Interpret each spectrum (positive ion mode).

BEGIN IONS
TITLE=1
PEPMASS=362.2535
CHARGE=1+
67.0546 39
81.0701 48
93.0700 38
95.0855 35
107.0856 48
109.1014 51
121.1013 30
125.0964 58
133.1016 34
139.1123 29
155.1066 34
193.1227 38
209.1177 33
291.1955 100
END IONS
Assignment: Ion C18H36NO6+, likely [M+NH4]+ of C18H32O6; structure open. Eluted at 4.1 min.
Fragment ions: 291.1955: C18H27O3+ (H9NO3 lost) | 193.1227: C12H17O2+ (C6H19NO4 lost) | 155.1066: C9H15O2+ | 139.1123: C9H15O+ | 133.1016: C10H13+ | 125.0964: C8H13O+ | 121.1013: C9H13+ | 109.1014: C8H13+ | 107.0856: C8H11+ | 95.0855: C7H11+ | 93.0700: C7H9+ | 81.0701: C6H9+ | 67.0546: C5H7+

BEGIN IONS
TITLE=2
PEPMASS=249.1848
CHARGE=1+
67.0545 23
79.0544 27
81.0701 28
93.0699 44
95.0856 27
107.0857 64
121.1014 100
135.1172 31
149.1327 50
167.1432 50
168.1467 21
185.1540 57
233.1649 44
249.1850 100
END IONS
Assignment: Ion formula C16H25O2+; adduct and structure open. Eluted at 3.9 min.
Fragment ions: 249.1850: C16H25O2+ precursor | 185.1540: C11H21O2+ (C5H4 lost) | 167.1432: C11H19O+ (C5H6O lost) | 149.1327: C11H17+ (C5H8O2 lost) | 135.1172: C10H15+ (C6H10O2 lost) | 121.1014: C9H13+ (C7H12O2 lost) | 107.0857: C8H11+ (C8H14O2 lost) | 95.0856: C7H11+ (C9H14O2 lost) | 93.0699: C7H9+ (C9H16O2 lost) | 81.0701: C6H9+ (C10H16O2 lost) | 79.0544: C6H7+ (C10H18O2 lost) | 67.0545: C5H7+ (C11H18O2 lost)

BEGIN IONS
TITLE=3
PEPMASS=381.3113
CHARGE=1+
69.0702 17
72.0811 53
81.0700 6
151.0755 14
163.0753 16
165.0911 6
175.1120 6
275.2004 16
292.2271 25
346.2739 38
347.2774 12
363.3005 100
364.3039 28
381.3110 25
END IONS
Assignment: Ion C22H41N2O3+, likely [M+H]+ of C22H40N2O3; structure open. Eluted at 4.2 min.
Fragment ions: 381.3110: C22H41N2O3+ precursor | 363.3005: C22H39N2O2+ (H2O lost) | 346.2739: C22H36NO2+ (H2O + NH3 lost) | 292.2271: C18H30NO2+ (C4H11NO lost) | 175.1120: C12H15O+ | 165.0911: C10H13O2+ | 163.0753: C10H11O2+ | 151.0755: C9H11O2+ | 81.0700: C6H9+ | 72.0811: C4H10N+ | 69.0702: C5H9+

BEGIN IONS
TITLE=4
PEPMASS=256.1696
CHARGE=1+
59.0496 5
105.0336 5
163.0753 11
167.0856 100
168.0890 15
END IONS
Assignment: Ion formula C17H22NO+; adduct and structure open. Eluted at 4.0 min.
Fragment ions: 167.0856: C13H11+ (C4H11NO lost) | 105.0336: C7H5O+ (C10H17N lost) | 59.0496: C3H7O+ (C14H15N lost)

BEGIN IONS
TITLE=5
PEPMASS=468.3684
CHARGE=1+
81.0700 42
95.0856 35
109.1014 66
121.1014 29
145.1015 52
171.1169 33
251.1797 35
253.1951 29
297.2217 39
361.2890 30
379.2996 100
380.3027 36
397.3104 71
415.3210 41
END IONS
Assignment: Ion C27H50NO5+, likely [M+NH4]+ of C27H46O5; structure open. Eluted at 4.1 min.
Fragment ions: 415.3210: C27H43O3+ (2 H2O + NH3 lost) | 397.3104: C27H41O2+ (H9NO3 lost) | 379.2996: C27H39O+ (H11NO4 lost) | 253.1951: C19H25+ | 251.1797: C19H23+ | 171.1169: C13H15+ | 145.1015: C11H13+ | 121.1014: C9H13+ | 109.1014: C8H13+ | 95.0856: C7H11+ | 81.0700: C6H9+

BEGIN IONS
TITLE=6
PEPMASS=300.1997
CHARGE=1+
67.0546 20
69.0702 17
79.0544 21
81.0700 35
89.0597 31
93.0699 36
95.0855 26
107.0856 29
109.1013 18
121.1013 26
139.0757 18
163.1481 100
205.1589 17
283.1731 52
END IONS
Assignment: Ion formula C16H30NO2S+; adduct and structure open. Eluted at 4.2 min.
Fragment ions: 283.1731: C16H27O2S+ (NH3 lost) | 205.1589: C14H21O+ (C2H9NOS lost) | 163.1481: C12H19+ (C4H11NO2S lost) | 139.0757: C8H11O2+ (C8H19NS lost) | 121.1013: C9H13+ (C7H17NO2S lost) | 109.1013: C8H13+ (C8H17NO2S lost) | 107.0856: C8H11+ (C8H19NO2S lost) | 95.0855: C7H11+ | 93.0699: C7H9+ | 81.0700: C6H9+ | 79.0544: C6H7+ | 69.0702: C5H9+ | 67.0546: C5H7+

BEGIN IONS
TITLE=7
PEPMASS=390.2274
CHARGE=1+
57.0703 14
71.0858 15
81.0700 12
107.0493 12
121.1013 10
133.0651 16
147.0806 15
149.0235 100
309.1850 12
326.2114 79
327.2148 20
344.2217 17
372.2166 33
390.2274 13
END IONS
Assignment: Ion formula C22H32NO5+; adduct and structure open. Eluted at 4.1 min.
Fragment ions: 390.2274: C22H32NO5+ precursor | 372.2166: C22H30NO4+ (H2O lost) | 344.2217: C21H30NO3+ (CH2O2 lost) | 326.2114: C21H28NO2+ (CH2O2 + H2O lost) | 309.1850: C21H25O2+ (CH7NO3 lost) | 149.0235: C8H5O3+ | 147.0806: C10H11O+ | 133.0651: C9H9O+ | 121.1013: C9H13+ | 107.0493: C7H7O+ | 81.0700: C6H9+ | 71.0858: C5H11+ | 57.0703: C4H9+

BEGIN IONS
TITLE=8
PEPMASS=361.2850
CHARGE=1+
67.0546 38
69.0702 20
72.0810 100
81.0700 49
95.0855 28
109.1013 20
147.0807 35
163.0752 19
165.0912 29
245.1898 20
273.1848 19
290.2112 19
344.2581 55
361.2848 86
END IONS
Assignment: Best ion formula, uncertain: C22H37N2O2+. Eluted at 4.0 min.
Fragment ions: 361.2848: C22H37N2O2+ precursor | 344.2581: C22H34NO2+ (NH3 lost) | 290.2112: C18H28NO2+ (C4H9N lost) | 273.1848: C18H25O2+ (C4H12N2 lost) | 245.1898: C17H25O+ (C5H12N2O lost) | 165.0912: C10H13O2+ (C12H24N2 lost) | 163.0752: C10H11O2+ (C12H26N2 lost) | 147.0807: C10H11O+ | 109.1013: C8H13+ | 95.0855: C7H11+ | 81.0700: C6H9+ | 72.0810: C4H10N+ | 69.0702: C5H9+ | 67.0546: C5H7+

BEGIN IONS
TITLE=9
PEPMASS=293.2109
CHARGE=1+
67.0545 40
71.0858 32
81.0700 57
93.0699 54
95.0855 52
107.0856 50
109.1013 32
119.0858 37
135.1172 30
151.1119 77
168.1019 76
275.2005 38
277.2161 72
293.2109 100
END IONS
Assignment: Ion formula C18H29O3+; adduct and structure open. Eluted at 4.1 min.
Fragment ions: 293.2109: C18H29O3+ precursor | 275.2005: C18H27O2+ (H2O lost) | 151.1119: C10H15O+ (C8H14O2 lost) | 135.1172: C10H15+ (C8H14O3 lost) | 119.0858: C9H11+ (C9H18O3 lost) | 109.1013: C8H13+ (C10H16O3 lost) | 107.0856: C8H11+ (C10H18O3 lost) | 95.0855: C7H11+ (C11H18O3 lost) | 93.0699: C7H9+ | 81.0700: C6H9+ | 71.0858: C5H11+ | 67.0545: C5H7+

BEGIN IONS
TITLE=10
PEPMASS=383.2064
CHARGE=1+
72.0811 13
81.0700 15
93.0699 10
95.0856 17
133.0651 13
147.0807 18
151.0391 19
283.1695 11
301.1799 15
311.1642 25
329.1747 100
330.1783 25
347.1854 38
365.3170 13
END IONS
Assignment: Ion C20H31O7+, likely [M+H]+ of C20H30O7; structure open. Eluted at 4.0 min.
Fragment ions: 347.1854: C20H27O5+ (2 H2O lost) | 329.1747: C20H25O4+ (3 H2O lost) | 311.1642: C20H23O3+ (H8O4 lost) | 301.1799: C19H25O3+ (CH6O4 lost) | 283.1695: C19H23O2+ (CH8O5 lost) | 151.0391: C8H7O3+ | 147.0807: C10H11O+ | 133.0651: C9H9O+ | 95.0856: C7H11+ | 93.0699: C7H9+ | 81.0700: C6H9+

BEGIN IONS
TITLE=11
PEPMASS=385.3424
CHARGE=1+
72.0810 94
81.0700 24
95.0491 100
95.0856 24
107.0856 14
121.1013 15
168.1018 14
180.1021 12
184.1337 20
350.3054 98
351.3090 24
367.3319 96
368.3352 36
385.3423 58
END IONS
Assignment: Ion C22H45N2O3+, likely [M+H]+ of C22H44N2O3; structure open. Eluted at 4.2 min.
Fragment ions: 385.3423: C22H45N2O3+ precursor | 367.3319: C22H43N2O2+ (H2O lost) | 350.3054: C22H40NO2+ (H2O + NH3 lost) | 184.1337: C10H18NO2+ | 180.1021: C10H14NO2+ | 168.1018: C9H14NO2+ | 121.1013: C9H13+ | 107.0856: C8H11+ | 95.0856: C7H11+ | 95.0491: C6H7O+ | 81.0700: C6H9+ | 72.0810: C4H10N+

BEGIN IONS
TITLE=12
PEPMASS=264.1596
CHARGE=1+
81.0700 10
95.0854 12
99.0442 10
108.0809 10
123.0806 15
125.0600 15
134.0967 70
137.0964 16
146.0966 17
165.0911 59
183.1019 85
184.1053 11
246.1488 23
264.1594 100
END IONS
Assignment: Ion formula C15H22NO3+; adduct and structure open. Eluted at 4.2 min.
Fragment ions: 264.1594: C15H22NO3+ precursor | 246.1488: C15H20NO2+ (H2O lost) | 183.1019: C10H15O3+ (C5H7N lost) | 165.0911: C10H13O2+ (C5H9NO lost) | 146.0966: C10H12N+ (C5H10O3 lost) | 137.0964: C9H13O+ (C6H9NO2 lost) | 134.0967: C9H12N+ (C6H10O3 lost) | 125.0600: C7H9O2+ (C8H13NO lost) | 123.0806: C8H11O+ (C7H11NO2 lost) | 108.0809: C7H10N+ (C8H12O3 lost) | 99.0442: C5H7O2+ (C10H15NO lost) | 95.0854: C7H11+ (C8H11NO3 lost) | 81.0700: C6H9+ (C9H13NO3 lost)

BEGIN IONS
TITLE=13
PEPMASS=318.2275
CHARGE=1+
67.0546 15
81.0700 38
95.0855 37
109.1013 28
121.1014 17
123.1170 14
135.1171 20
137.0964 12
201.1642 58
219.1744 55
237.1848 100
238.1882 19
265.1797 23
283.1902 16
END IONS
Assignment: Ion C16H32NO5+, likely [M+NH4]+ of C16H28O5; structure open. Eluted at 4.1 min.
Fragment ions: 283.1902: C16H27O4+ (H2O + NH3 lost) | 265.1797: C16H25O3+ (2 H2O + NH3 lost) | 237.1848: C15H25O2+ (CH7NO3 lost) | 219.1744: C15H23O+ (CH9NO4 lost) | 201.1642: C15H21+ (CH11NO5 lost) | 137.0964: C9H13O+ (C7H19NO4 lost) | 135.1171: C10H15+ (C6H17NO5 lost) | 123.1170: C9H15+ (C7H17NO5 lost) | 121.1014: C9H13+ (C7H19NO5 lost) | 109.1013: C8H13+ | 95.0855: C7H11+ | 81.0700: C6H9+ | 67.0546: C5H7+

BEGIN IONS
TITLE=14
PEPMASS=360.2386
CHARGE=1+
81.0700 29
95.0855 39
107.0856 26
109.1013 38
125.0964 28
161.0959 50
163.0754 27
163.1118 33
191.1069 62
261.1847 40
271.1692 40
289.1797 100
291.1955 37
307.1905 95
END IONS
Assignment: Ion C18H34NO6+, likely [M+NH4]+ of C18H30O6; structure open. Eluted at 4.2 min.
Fragment ions: 307.1905: C18H27O4+ (2 H2O + NH3 lost) | 289.1797: C18H25O3+ (H9NO3 lost) | 271.1692: C18H23O2+ (H11NO4 lost) | 261.1847: C17H25O2+ (CH9NO4 lost) | 191.1069: C12H15O2+ (C6H19NO4 lost) | 163.1118: C11H15O+ (C7H19NO5 lost) | 163.0754: C10H11O2+ (C8H23NO4 lost) | 161.0959: C11H13O+ (C7H21NO5 lost) | 125.0964: C8H13O+ | 109.1013: C8H13+ | 107.0856: C8H11+ | 95.0855: C7H11+ | 81.0700: C6H9+

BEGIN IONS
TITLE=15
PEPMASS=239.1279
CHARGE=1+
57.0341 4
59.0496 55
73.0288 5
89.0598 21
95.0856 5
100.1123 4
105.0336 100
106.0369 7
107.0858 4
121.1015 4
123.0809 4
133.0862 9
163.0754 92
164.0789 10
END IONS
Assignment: Ion C13H19O4+, likely [M+H]+ of C13H18O4; structure open. Eluted at 4.1 min.
Fragment ions: 163.0754: C10H11O2+ (C3H8O2 lost) | 133.0862: C6H13O3+ (C7H6O lost) | 123.0809: C8H11O+ (C5H8O3 lost) | 121.1015: C9H13+ (C4H6O4 lost) | 107.0858: C8H11+ (C5H8O4 lost) | 105.0336: C7H5O+ (C6H14O3 lost) | 95.0856: C7H11+ (C6H8O4 lost) | 89.0598: C4H9O2+ (C9H10O2 lost) | 73.0288: C3H5O2+ (C10H14O2 lost) | 59.0496: C3H7O+ (C10H12O3 lost) | 57.0341: C3H5O+ (C10H14O3 lost)
Chance of each structure for C13H18O4 [M+H]+: 14% 2-[2-(2-methoxyethoxy)ethoxy]-1-phenylethanone, COCCOCCOCC(=O)c1ccccc1 | 9% 1-(2-hydroxypropoxy)propan-2-yl benzoate, CC(O)COCC(C)OC(=O)c1ccccc1 | 77% something else

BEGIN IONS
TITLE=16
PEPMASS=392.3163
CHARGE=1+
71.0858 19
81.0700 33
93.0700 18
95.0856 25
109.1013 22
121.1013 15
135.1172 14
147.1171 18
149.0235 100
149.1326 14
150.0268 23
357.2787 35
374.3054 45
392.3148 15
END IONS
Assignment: Ion formula C24H42NO3+; adduct and structure open. Eluted at 4.0 min.
Fragment ions: 392.3148: C24H42NO3+ precursor | 374.3054: C24H40NO2+ (H2O lost) | 357.2787: C24H37O2+ (H2O + NH3 lost) | 149.1326: C11H17+ | 149.0235: C8H5O3+ | 147.1171: C11H15+ | 135.1172: C10H15+ | 121.1013: C9H13+ | 109.1013: C8H13+ | 95.0856: C7H11+ | 93.0700: C7H9+ | 81.0700: C6H9+ | 71.0858: C5H11+

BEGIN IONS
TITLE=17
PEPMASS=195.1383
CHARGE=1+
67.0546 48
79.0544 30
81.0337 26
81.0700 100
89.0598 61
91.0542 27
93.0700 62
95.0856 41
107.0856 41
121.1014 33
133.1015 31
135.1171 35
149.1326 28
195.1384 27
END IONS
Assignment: Ion formula C12H19O2+; adduct and structure open. Eluted at 4.0 min.
Fragment ions: 195.1384: C12H19O2+ precursor | 149.1326: C11H17+ (CH2O2 lost) | 135.1171: C10H15+ (C2H4O2 lost) | 133.1015: C10H13+ (C2H6O2 lost) | 121.1014: C9H13+ (C3H6O2 lost) | 107.0856: C8H11+ (C4H8O2 lost) | 95.0856: C7H11+ (C5H8O2 lost) | 93.0700: C7H9+ (C5H10O2 lost) | 91.0542: C7H7+ (C5H12O2 lost) | 81.0700: C6H9+ (C6H10O2 lost) | 81.0337: C5H5O+ (C7H14O lost) | 79.0544: C6H7+ (C6H12O2 lost) | 67.0546: C5H7+ (C7H12O2 lost)

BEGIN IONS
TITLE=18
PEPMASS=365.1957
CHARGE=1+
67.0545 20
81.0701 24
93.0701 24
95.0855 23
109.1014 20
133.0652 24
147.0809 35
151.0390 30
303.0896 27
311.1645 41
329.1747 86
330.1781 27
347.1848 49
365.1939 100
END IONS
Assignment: No confident match or formula. Eluted at 3.9 min.

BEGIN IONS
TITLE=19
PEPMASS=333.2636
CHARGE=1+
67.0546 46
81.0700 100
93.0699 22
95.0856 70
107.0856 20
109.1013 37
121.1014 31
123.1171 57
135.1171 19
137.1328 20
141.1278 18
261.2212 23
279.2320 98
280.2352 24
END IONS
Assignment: Ion C18H37O5+, likely [M+H]+ of C18H36O5; structure open. Eluted at 3.9 min.
Fragment ions: 279.2320: C18H31O2+ (3 H2O lost) | 261.2212: C18H29O+ (H8O4 lost) | 141.1278: C9H17O+ (C9H20O4 lost) | 137.1328: C10H17+ (C8H20O5 lost) | 135.1171: C10H15+ (C8H22O5 lost) | 123.1171: C9H15+ | 121.1014: C9H13+ | 109.1013: C8H13+ | 107.0856: C8H11+ | 95.0856: C7H11+ | 93.0699: C7H9+ | 81.0700: C6H9+ | 67.0546: C5H7+
Chance of each structure for C18H36O5 [M+H]+: 5% CCCCCC(O)C(O)CC(O)CCCCCCCCC(=O)O (in silico) | 4% 9,10,13-trihydroxystearic acid, CCCCCC(O)CCC(O)C(O)CCCCCCCC(=O)O | 3% 9,12,13-trihydroxyoctadecanoic acid, CCCCCC(O)C(O)CCC(O)CCCCCCCC(=O)O (in silico) | 88% something else

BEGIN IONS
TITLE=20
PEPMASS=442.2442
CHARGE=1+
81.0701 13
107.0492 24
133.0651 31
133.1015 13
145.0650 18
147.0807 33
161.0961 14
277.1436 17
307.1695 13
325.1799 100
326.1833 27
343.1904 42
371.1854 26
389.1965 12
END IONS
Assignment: Ion C22H36NO8+, likely [M+NH4]+ of C22H32O8; structure open. Eluted at 3.9 min.
Fragment ions: 389.1965: C22H29O6+ (2 H2O + NH3 lost) | 371.1854: C22H27O5+ (H9NO3 lost) | 343.1904: C21H27O4+ (CH9NO4 lost) | 325.1799: C21H25O3+ (CH11NO5 lost) | 307.1695: C21H23O2+ (CH13NO6 lost) | 277.1436: C16H21O4+ (C6H15NO4 lost) | 161.0961: C11H13O+ | 147.0807: C10H11O+ | 145.0650: C10H9O+ | 133.1015: C10H13+ | 133.0651: C9H9O+ | 107.0492: C7H7O+ | 81.0701: C6H9+

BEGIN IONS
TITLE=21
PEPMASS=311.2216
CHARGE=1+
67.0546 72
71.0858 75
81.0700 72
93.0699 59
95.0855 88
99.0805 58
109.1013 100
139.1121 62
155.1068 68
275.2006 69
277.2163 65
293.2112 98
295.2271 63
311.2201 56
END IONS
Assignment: No confident match or formula. Eluted at 4.2 min.

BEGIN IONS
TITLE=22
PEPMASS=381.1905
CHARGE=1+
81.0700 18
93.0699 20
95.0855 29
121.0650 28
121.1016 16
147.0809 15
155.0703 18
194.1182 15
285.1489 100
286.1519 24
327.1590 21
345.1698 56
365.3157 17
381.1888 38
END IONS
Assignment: Best ion formula, uncertain: C20H29O7+. Eluted at 4.0 min.
Fragment ions: 381.1888: C20H29O7+ precursor | 345.1698: C20H25O5+ (2 H2O lost) | 327.1590: C20H23O4+ (3 H2O lost) | 285.1489: C18H21O3+ (C2H8O4 lost) | 155.0703: C8H11O3+ | 147.0809: C10H11O+ | 121.1016: C9H13+ | 121.0650: C8H9O+ | 95.0855: C7H11+ | 93.0699: C7H9+ | 81.0700: C6H9+

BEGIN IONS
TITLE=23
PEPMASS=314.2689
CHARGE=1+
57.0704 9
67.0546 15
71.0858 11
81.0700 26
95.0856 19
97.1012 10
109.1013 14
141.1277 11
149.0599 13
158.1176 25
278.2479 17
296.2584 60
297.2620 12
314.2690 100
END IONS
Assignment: Ion formula C18H36NO3+; adduct and structure open. Eluted at 4.1 min.
Fragment ions: 314.2690: C18H36NO3+ precursor | 296.2584: C18H34NO2+ (H2O lost) | 278.2479: C18H32NO+ (2 H2O lost) | 158.1176: C8H16NO2+ (C10H20O lost) | 141.1277: C9H17O+ (C9H19NO2 lost) | 109.1013: C8H13+ | 97.1012: C7H13+ | 95.0856: C7H11+ | 81.0700: C6H9+ | 71.0858: C5H11+ | 67.0546: C5H7+ | 57.0704: C4H9+

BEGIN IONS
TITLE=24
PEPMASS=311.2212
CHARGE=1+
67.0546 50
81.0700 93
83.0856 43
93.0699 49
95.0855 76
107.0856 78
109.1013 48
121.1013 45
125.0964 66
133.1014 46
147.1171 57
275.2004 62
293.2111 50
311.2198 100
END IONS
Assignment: Not annotated. Eluted at 4.0 min.

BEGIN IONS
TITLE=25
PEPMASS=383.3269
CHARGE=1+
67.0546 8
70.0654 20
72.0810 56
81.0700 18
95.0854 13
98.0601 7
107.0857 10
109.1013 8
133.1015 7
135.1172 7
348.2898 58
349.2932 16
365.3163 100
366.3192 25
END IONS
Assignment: Ion C22H43N2O3+, likely [M+H]+ of C22H42N2O3; structure open. Eluted at 4.0 min.
Fragment ions: 365.3163: C22H41N2O2+ (H2O lost) | 348.2898: C22H38NO2+ (H2O + NH3 lost) | 135.1172: C10H15+ | 133.1015: C10H13+ | 109.1013: C8H13+ | 107.0857: C8H11+ | 98.0601: C5H8NO+ | 95.0854: C7H11+ | 81.0700: C6H9+ | 72.0810: C4H10N+ | 70.0654: C4H8N+ | 67.0546: C5H7+

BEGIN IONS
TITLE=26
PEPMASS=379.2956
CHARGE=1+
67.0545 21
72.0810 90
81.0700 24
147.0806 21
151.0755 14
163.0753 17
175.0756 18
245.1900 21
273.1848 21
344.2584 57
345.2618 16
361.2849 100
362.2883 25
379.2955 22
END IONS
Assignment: Ion C22H39N2O3+, likely [M+H]+ of C22H38N2O3; structure open. Eluted at 4.0 min.
Fragment ions: 379.2955: C22H39N2O3+ precursor | 361.2849: C22H37N2O2+ (H2O lost) | 344.2584: C22H34NO2+ (H2O + NH3 lost) | 245.1900: C17H25O+ (C5H14N2O2 lost) | 175.0756: C11H11O2+ | 163.0753: C10H11O2+ | 151.0755: C9H11O2+ | 147.0806: C10H11O+ | 81.0700: C6H9+ | 72.0810: C4H10N+ | 67.0545: C5H7+

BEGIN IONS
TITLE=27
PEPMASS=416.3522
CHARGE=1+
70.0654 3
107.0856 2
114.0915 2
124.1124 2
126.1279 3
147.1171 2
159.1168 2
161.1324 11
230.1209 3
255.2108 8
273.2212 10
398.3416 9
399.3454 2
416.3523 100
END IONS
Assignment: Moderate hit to Tomatidine, CC1CCC2(NC1)OC1CC3C4CCC5CC(O)CCC5(C)C4CCC3(C)C1C2C; C27H45NO2 as [M+H]+. The formula is firmer than the structure. Eluted at 4.1 min.
Fragment ions: 416.3523: C27H46NO2+ precursor | 398.3416: C27H44NO+ (H2O lost) | 273.2212: C19H29O+ (C8H17NO lost) | 255.2108: C19H27+ (C8H19NO2 lost) | 161.1324: C12H17+ | 159.1168: C12H15+ | 147.1171: C11H15+ | 126.1279: C8H16N+ | 124.1124: C8H14N+ | 114.0915: C6H12NO+ | 107.0856: C8H11+ | 70.0654: C4H8N+

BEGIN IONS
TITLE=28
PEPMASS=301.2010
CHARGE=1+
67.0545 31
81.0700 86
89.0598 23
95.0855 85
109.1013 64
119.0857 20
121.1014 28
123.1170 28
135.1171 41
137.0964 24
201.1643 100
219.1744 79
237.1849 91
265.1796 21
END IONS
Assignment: Ion C16H29O5+, likely [M+H]+ of C16H28O5; structure open. Eluted at 4.1 min.
Fragment ions: 265.1796: C16H25O3+ (2 H2O lost) | 237.1849: C15H25O2+ (CH2O2 + H2O lost) | 219.1744: C15H23O+ (CH6O4 lost) | 201.1643: C15H21+ (CH8O5 lost) | 137.0964: C9H13O+ (C7H16O4 lost) | 135.1171: C10H15+ (C6H14O5 lost) | 123.1170: C9H15+ (C7H14O5 lost) | 121.1014: C9H13+ (C7H16O5 lost) | 119.0857: C9H11+ (C7H18O5 lost) | 109.1013: C8H13+ (C8H16O5 lost) | 95.0855: C7H11+ | 89.0598: C4H9O2+ | 81.0700: C6H9+ | 67.0545: C5H7+
Chance of each structure for C16H28O5 [M+H]+: 11% O=C(O)CCCCCCCC(=O)CCCCCCC(=O)O (in silico) | 89% something else

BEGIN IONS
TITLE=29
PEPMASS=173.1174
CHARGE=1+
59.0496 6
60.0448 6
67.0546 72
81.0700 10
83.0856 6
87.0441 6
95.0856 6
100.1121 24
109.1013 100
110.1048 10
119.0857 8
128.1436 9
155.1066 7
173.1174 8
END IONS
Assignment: Ion formula C9H17O3+; adduct and structure open. Eluted at 4.1 min.
Fragment ions: 173.1174: C9H17O3+ precursor | 155.1066: C9H15O2+ (H2O lost) | 119.0857: C9H11+ (3 H2O lost) | 109.1013: C8H13+ (CH2O2 + H2O lost) | 95.0856: C7H11+ (C2H6O3 lost) | 87.0441: C4H7O2+ (C5H10O lost) | 83.0856: C6H11+ (C3H6O3 lost) | 81.0700: C6H9+ (C3H8O3 lost) | 67.0546: C5H7+ (C4H10O3 lost) | 59.0496: C3H7O+ (C6H10O2 lost)

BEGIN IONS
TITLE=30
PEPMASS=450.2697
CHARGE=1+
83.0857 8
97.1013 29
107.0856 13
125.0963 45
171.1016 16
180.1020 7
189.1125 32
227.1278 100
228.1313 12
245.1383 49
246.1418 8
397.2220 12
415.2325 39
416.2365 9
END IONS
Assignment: Best ion formula, uncertain: C21H40NO9+. Eluted at 4.0 min.
Fragment ions: 415.2325: C21H35O8+ (H2O + NH3 lost) | 397.2220: C21H33O7+ (2 H2O + NH3 lost) | 245.1383: C12H21O5+ | 227.1278: C12H19O4+ | 189.1125: C9H17O4+ | 180.1020: C10H14NO2+ | 171.1016: C9H15O3+ | 125.0963: C8H13O+ | 107.0856: C8H11+ | 97.1013: C7H13+ | 83.0857: C6H11+

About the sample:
Source: Homo sapiens
Acquired on: Q Exactive
Study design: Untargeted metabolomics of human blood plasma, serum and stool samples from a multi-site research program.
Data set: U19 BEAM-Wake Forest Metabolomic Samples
Tags: Serum, Plasma, Fecal
